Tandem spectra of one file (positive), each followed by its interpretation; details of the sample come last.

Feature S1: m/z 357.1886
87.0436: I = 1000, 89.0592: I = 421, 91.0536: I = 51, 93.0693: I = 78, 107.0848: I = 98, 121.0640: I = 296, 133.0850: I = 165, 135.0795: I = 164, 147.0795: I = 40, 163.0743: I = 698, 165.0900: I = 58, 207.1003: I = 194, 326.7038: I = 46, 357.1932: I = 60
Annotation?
Composition C18H29O7+; not identified further. Another ion of the same compound would help confirm this. (p = 0.92). Observed at 334 s.
Peak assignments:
  207.1003: C12H15O3+
  165.0900: C10H13O2+
  163.0743: C10H11O2+
  135.0795: C9H11O+
  133.0850: C6H13O3+
  121.0640: C8H9O+
  107.0848: C8H11+
  93.0693: C7H9+
  91.0536: C7H7+
  89.0592: C4H9O2+
  87.0436: C4H7O2+

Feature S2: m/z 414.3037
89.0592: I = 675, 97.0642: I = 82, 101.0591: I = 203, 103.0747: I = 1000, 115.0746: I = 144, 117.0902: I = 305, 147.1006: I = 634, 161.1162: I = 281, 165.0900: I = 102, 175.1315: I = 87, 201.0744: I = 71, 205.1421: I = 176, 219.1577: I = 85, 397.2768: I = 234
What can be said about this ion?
C19H44NO8+; most likely C19H40O8 as [M+NH4]+. No structure assigned. (p = 0.91). Observed at 335 s.
Peak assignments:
  397.2768: C19H41O8+ loss of NH3
  219.1577: C11H23O4+
  205.1421: C10H21O4+
  201.0744: C9H13O5+
  175.1315: C9H19O3+
  165.0900: C10H13O2+
  161.1162: C8H17O3+
  147.1006: C7H15O3+
  117.0902: C6H13O2+
  115.0746: C6H11O2+
  103.0747: C5H11O2+
  101.0591: C5H9O2+
  97.0642: C6H9O+
  89.0592: C4H9O2+

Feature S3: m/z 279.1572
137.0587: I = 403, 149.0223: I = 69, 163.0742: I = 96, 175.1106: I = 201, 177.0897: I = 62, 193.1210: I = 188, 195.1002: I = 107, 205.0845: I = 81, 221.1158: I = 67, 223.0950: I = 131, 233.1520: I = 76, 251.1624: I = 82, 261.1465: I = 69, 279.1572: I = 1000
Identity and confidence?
Composition C16H23O4+; not identified further. (p = 1.00). Observed at 335 s.
Peak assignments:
  279.1572: C16H23O4+ (precursor)
  261.1465: C16H21O3+ loss of H2O
  251.1624: C15H23O3+ loss of CO
  233.1520: C15H21O2+ loss of CH2O2
  223.0950: C12H15O4+ loss of C4H8
  221.1158: C13H17O3+ loss of C3H6O
  205.0845: C12H13O3+ loss of C4H10O
  195.1002: C11H15O3+ loss of C5H8O
  193.1210: C12H17O2+ loss of C4H6O2
  177.0897: C11H13O2+
  175.1106: C12H15O+
  163.0742: C10H11O2+
  149.0223: C8H5O3+
  137.0587: C8H9O2+

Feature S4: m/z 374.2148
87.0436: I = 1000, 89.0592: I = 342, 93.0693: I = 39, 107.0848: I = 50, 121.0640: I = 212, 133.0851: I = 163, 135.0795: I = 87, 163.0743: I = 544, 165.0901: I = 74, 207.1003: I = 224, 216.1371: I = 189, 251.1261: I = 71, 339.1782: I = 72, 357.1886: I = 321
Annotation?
C18H32NO7+; most likely C18H28O7 as [M+NH4]+. No structure assigned. (p = 0.96). Observed at 336 s.
Structure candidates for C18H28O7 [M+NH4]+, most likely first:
  CC(=O)c1ccc(OCCOCCOCCOCCOCCO)cc1 (in silico): 9%
  c1ccc2c(c1)OCCOCCOCCOCCOCCOCCO2: 4%
  other: 87%
Peak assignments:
  357.1886: C18H29O7+ loss of NH3
  339.1782: C18H27O6+ loss of H2O + NH3
  165.0901: C10H13O2+
  163.0743: C10H11O2+
  135.0795: C9H11O+
  133.0851: C6H13O3+
  121.0640: C8H9O+
  107.0848: C8H11+
  89.0592: C4H9O2+
  87.0436: C4H7O2+

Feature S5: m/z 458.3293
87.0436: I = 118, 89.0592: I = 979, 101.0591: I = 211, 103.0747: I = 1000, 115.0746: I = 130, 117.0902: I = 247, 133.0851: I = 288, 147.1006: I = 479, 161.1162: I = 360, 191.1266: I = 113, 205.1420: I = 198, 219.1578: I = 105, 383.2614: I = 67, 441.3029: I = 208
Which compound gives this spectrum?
C21H48NO9+; most likely C21H44O9 as [M+NH4]+. No structure assigned. (p = 0.92). Observed at 336 s.
Peak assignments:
  441.3029: C21H45O9+ loss of NH3
  383.2614: C18H39O8+ loss of C3H9NO
  219.1578: C11H23O4+
  205.1420: C10H21O4+
  191.1266: C9H19O4+
  161.1162: C8H17O3+
  147.1006: C7H15O3+
  133.0851: C6H13O3+
  117.0902: C6H13O2+
  115.0746: C6H11O2+
  103.0747: C5H11O2+
  101.0591: C5H9O2+
  89.0592: C4H9O2+
  87.0436: C4H7O2+

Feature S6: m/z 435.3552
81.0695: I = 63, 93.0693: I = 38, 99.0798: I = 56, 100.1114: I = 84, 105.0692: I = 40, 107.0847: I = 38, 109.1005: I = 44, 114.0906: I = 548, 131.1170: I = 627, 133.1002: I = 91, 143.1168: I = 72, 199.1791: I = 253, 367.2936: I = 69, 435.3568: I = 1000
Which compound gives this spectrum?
C26H47N2O3+; most likely C26H46N2O3 as [M+H]+. No structure assigned. (p = 0.82). Observed at 338 s.
Peak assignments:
  435.3568: C26H47N2O3+ (precursor)
  367.2936: C21H39N2O3+ loss of C5H8
  199.1791: C11H23N2O+
  143.1168: C7H15N2O+
  133.1002: C10H13+
  131.1170: C6H15N2O+
  114.0906: C6H12NO+
  109.1005: C8H13+
  107.0847: C8H11+
  105.0692: C8H9+
  100.1114: C6H14N+
  99.0798: C6H11O+
  93.0693: C7H9+
  81.0695: C6H9+

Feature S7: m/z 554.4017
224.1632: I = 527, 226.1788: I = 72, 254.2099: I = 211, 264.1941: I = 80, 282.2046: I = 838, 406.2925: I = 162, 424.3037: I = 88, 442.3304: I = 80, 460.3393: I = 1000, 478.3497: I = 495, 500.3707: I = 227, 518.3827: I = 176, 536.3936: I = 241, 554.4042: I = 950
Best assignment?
Composition C31H56NO7+; not identified further. (p = 0.93). Observed at 339 s.
Peak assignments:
  554.4042: C31H56NO7+ (precursor)
  500.3707: C31H50NO4+ loss of 3 H2O
  478.3497: C28H48NO5+ loss of C3H8O2
  460.3393: C28H46NO4+ loss of C3H10O3
  424.3037: C24H42NO5+
  406.2925: C24H40NO4+
  282.2046: C16H28NO3+
  264.1941: C16H26NO2+
  254.2099: C15H28NO2+
  226.1788: C13H24NO2+
  224.1632: C13H22NO2+

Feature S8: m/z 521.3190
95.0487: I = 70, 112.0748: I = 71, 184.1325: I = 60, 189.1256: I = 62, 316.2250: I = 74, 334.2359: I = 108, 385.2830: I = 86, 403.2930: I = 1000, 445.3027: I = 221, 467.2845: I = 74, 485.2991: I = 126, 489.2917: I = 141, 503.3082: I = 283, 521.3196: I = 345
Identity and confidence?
Composition C28H45N2O7+; not identified further. (p = 0.98). Observed at 340 s.
Peak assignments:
  521.3196: C28H45N2O7+ (precursor)
  503.3082: C28H43N2O6+ loss of H2O
  489.2917: C27H41N2O6+ loss of CH4O
  485.2991: C28H41N2O5+ loss of 2 H2O
  445.3027: C26H41N2O4+ loss of C2H4O3
  403.2930: C24H39N2O3+
  385.2830: C24H37N2O2+
  334.2359: C20H32NO3+
  316.2250: C20H30NO2+
  189.1256: C13H17O+
  184.1325: C10H18NO2+
  112.0748: C6H10NO+
  95.0487: C6H7O+

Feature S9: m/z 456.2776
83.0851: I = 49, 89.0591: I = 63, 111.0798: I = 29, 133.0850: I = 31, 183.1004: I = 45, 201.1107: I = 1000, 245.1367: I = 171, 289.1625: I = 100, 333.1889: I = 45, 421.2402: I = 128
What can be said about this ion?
C20H42NO10+; most likely C20H38O10 as [M+NH4]+. No structure assigned. (p = 0.99). Observed at 340 s.
Structure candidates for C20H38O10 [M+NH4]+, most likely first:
  O=C(O)CCCCCCC(=O)OCCOCCOCCOCCOCCOCCO (in silico): 18%
  other: 82%
Peak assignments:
  421.2402: C20H37O9+ loss of H2O + NH3
  245.1367: C12H21O5+
  201.1107: C10H17O4+
  183.1004: C10H15O3+
  89.0591: C4H9O2+
  83.0851: C6H11+

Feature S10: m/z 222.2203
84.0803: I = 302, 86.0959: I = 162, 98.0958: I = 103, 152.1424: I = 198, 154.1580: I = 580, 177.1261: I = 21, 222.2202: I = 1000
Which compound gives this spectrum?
Composition C15H28N+; not identified further. (p = 1.00). Observed at 343 s.
Structure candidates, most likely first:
  CC(C)=CC[N+]1(CC=C(C)C)CCCCC1 as [M]+ (in silico): 13%
  3-methyl-N,N-bis(3-methylbut-2-enyl)but-2-en-1-amine, CC(C)=CCN(CC=C(C)C)CC=C(C)C as [M+H]+: 7%
  other: 80%
Peak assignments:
  222.2202: C15H28N+ (precursor)
  154.1580: C10H20N+ loss of C5H8
  152.1424: C10H18N+ loss of C5H10
  98.0958: C6H12N+
  86.0959: C5H12N+
  84.0803: C5H10N+

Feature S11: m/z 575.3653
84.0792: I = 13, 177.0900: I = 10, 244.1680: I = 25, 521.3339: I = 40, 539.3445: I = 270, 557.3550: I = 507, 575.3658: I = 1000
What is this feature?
Best ion formula, uncertain: C32H51N2O7+. (p = 0.63). Observed at 343 s.
Peak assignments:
  575.3658: C32H51N2O7+ (precursor)
  557.3550: C32H49N2O6+ loss of H2O
  539.3445: C32H47N2O5+ loss of 2 H2O
  521.3339: C32H45N2O4+ loss of 3 H2O
  244.1680: C16H22NO+

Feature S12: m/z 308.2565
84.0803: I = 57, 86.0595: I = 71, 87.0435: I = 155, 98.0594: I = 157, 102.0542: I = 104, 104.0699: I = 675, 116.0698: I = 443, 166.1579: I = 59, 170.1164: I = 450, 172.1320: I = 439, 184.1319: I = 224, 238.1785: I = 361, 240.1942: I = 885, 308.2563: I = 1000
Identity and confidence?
Composition C19H34NO2+; not identified further. (p = 1.00). Observed at 344 s.
Peak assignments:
  308.2563: C19H34NO2+ (precursor)
  240.1942: C14H26NO2+ loss of C5H8
  238.1785: C14H24NO2+ loss of C5H10
  184.1319: C10H18NO2+
  172.1320: C9H18NO2+
  170.1164: C9H16NO2+
  166.1579: C11H20N+
  116.0698: C5H10NO2+
  104.0699: C4H10NO2+
  102.0542: C4H8NO2+
  98.0594: C5H8NO+
  87.0435: C4H7O2+
  86.0595: C4H8NO+
  84.0803: C5H10N+

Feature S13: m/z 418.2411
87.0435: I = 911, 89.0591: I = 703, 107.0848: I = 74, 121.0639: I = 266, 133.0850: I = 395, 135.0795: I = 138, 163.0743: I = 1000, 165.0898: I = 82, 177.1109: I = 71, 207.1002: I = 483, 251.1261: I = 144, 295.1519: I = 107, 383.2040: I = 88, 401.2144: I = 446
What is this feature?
C20H36NO8+; most likely C20H32O8 as [M+NH4]+. No structure assigned. (p = 0.94). Observed at 344 s.
Peak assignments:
  401.2144: C20H33O8+ loss of NH3
  383.2040: C20H31O7+ loss of H2O + NH3
  207.1002: C12H15O3+
  177.1109: C8H17O4+
  165.0898: C10H13O2+
  163.0743: C10H11O2+
  135.0795: C9H11O+
  133.0850: C6H13O3+
  121.0639: C8H9O+
  107.0848: C8H11+
  89.0591: C4H9O2+
  87.0435: C4H7O2+

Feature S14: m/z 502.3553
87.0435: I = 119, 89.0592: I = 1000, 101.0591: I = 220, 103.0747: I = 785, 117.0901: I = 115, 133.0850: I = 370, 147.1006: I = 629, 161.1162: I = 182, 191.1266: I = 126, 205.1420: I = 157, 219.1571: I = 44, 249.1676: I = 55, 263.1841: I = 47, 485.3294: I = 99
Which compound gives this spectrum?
C23H52NO10+; most likely C23H48O10 as [M+NH4]+. No structure assigned. (p = 0.93). Observed at 345 s.
Structure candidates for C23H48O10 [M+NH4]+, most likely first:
  CCCCOCCOCCOCCOCCOCCOCCOCCOCCOCCOC: 20%
  other: 80%
Peak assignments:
  485.3294: C23H49O10+ loss of NH3
  263.1841: C13H27O5+
  249.1676: C12H25O5+
  219.1571: C11H23O4+
  205.1420: C10H21O4+
  191.1266: C9H19O4+
  161.1162: C8H17O3+
  147.1006: C7H15O3+
  133.0850: C6H13O3+
  117.0901: C6H13O2+
  103.0747: C5H11O2+
  101.0591: C5H9O2+
  89.0592: C4H9O2+
  87.0435: C4H7O2+

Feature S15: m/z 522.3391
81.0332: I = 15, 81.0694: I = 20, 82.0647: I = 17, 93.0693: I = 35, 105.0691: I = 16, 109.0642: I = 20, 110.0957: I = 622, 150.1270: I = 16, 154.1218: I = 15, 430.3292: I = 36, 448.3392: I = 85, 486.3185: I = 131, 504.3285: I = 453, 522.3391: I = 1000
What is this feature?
Composition C29H48NO7+; not identified further. (p = 1.00). Observed at 345 s.
Peak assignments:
  522.3391: C29H48NO7+ (precursor)
  504.3285: C29H46NO6+ loss of H2O
  486.3185: C29H44NO5+ loss of 2 H2O
  448.3392: C27H46NO4+ loss of C2H2O3
  430.3292: C27H44NO3+ loss of C2H4O4
  110.0957: C7H12N+
  93.0693: C7H9+

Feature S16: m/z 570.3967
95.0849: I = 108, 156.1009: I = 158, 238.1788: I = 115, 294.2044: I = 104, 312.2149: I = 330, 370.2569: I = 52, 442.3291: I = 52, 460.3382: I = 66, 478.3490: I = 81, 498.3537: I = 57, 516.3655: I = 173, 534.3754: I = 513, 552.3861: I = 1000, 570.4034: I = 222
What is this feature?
C31H56NO8+; most likely C31H55NO8 as [M+H]+. No structure assigned. (p = 0.92). Observed at 347 s.
Peak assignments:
  552.3861: C31H54NO7+ loss of H2O
  534.3754: C31H52NO6+ loss of 2 H2O
  516.3655: C31H50NO5+ loss of 3 H2O
  498.3537: C31H48NO4+ loss of H8O4
  478.3490: C28H48NO5+ loss of C3H8O3
  460.3382: C28H46NO4+
  442.3291: C28H44NO3+
  370.2569: C20H36NO5+
  312.2149: C17H30NO4+
  294.2044: C17H28NO3+
  238.1788: C14H24NO2+
  156.1009: C8H14NO2+
  95.0849: C7H11+

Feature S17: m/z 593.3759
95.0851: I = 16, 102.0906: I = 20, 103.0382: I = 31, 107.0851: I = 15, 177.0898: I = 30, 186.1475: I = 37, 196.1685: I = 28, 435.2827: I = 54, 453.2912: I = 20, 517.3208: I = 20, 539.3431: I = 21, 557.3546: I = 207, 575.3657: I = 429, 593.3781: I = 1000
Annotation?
The ion is best explained as C32H53N2O8+. Observed at 348 s.
Peak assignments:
  593.3781: C32H53N2O8+ (precursor)
  575.3657: C32H51N2O7+ loss of H2O
  557.3546: C32H49N2O6+ loss of 2 H2O
  539.3431: C32H47N2O5+ loss of 3 H2O
  435.2827: C24H39N2O5+
  196.1685: C12H22NO+
  186.1475: C10H20NO2+
  177.0898: C11H13O2+
  103.0382: C4H7O3+
  102.0906: C5H12NO+

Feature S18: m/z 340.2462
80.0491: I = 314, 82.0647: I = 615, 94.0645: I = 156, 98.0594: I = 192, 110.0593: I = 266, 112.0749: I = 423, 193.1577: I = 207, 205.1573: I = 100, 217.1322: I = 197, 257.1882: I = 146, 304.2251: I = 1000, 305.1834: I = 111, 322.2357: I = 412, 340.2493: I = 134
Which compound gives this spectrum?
C19H34NO4+; most likely C19H33NO4 as [M+H]+. No structure assigned. (p = 0.86). Observed at 349 s.
Peak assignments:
  340.2493: C19H34NO4+ (precursor)
  322.2357: C19H32NO3+ loss of H2O
  304.2251: C19H30NO2+ loss of 2 H2O
  257.1882: C18H25O+ loss of CH9NO3
  205.1573: C14H21O+
  193.1577: C13H21O+
  112.0749: C6H10NO+
  110.0593: C6H8NO+
  98.0594: C5H8NO+
  94.0645: C6H8N+
  82.0647: C5H8N+
  80.0491: C5H6N+

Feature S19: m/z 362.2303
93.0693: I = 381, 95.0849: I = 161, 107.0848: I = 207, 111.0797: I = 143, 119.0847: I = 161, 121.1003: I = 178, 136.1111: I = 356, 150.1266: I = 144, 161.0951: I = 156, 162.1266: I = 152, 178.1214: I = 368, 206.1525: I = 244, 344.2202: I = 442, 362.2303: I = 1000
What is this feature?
C21H32NO4+; most likely C21H31NO4 as [M+H]+. No structure assigned. (p = 0.83). Observed at 349 s.
Peak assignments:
  362.2303: C21H32NO4+ (precursor)
  344.2202: C21H30NO3+ loss of H2O
  206.1525: C13H20NO+
  178.1214: C11H16NO+
  162.1266: C11H16N+
  161.0951: C11H13O+
  150.1266: C10H16N+
  136.1111: C9H14N+
  121.1003: C9H13+
  119.0847: C9H11+
  111.0797: C7H11O+
  107.0848: C8H11+
  95.0849: C7H11+
  93.0693: C7H9+

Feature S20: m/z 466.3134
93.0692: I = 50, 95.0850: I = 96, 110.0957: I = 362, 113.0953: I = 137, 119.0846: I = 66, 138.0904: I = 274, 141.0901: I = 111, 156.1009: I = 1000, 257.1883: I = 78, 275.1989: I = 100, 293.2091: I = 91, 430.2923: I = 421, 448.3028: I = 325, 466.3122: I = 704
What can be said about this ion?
Composition C26H44NO6+; not identified further. (p = 0.98). Observed at 349 s.
Peak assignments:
  466.3122: C26H44NO6+ (precursor)
  448.3028: C26H42NO5+ loss of H2O
  430.2923: C26H40NO4+ loss of 2 H2O
  293.2091: C18H29O3+
  275.1989: C18H27O2+
  257.1883: C18H25O+
  156.1009: C8H14NO2+
  141.0901: C8H13O2+
  138.0904: C8H12NO+
  119.0846: C9H11+
  113.0953: C7H13O+
  110.0957: C7H12N+
  95.0850: C7H11+
  93.0692: C7H9+

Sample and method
Source given for the study: environmental samples
Mass spectrometer: Q Exactive
Preparation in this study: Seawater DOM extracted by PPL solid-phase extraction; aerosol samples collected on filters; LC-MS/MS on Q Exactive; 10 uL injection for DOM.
Study design: Non-targeted LC-MS/MS of seawater dissolved organic matter and sea spray aerosol from a mesocosm experiment with induced phytoplankton blooms. Samples come from three blooms and replicate mesocosm tanks (MART A, B, C), with filter, PPL and methanol blanks.
Material: sea spray aerosol
Setting: BEAST 2018 mesocosm experiment
Bloom: 3
Data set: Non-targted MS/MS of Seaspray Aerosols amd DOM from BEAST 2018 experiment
Tags: DOM, Seaspray, Aerosol
MassIVE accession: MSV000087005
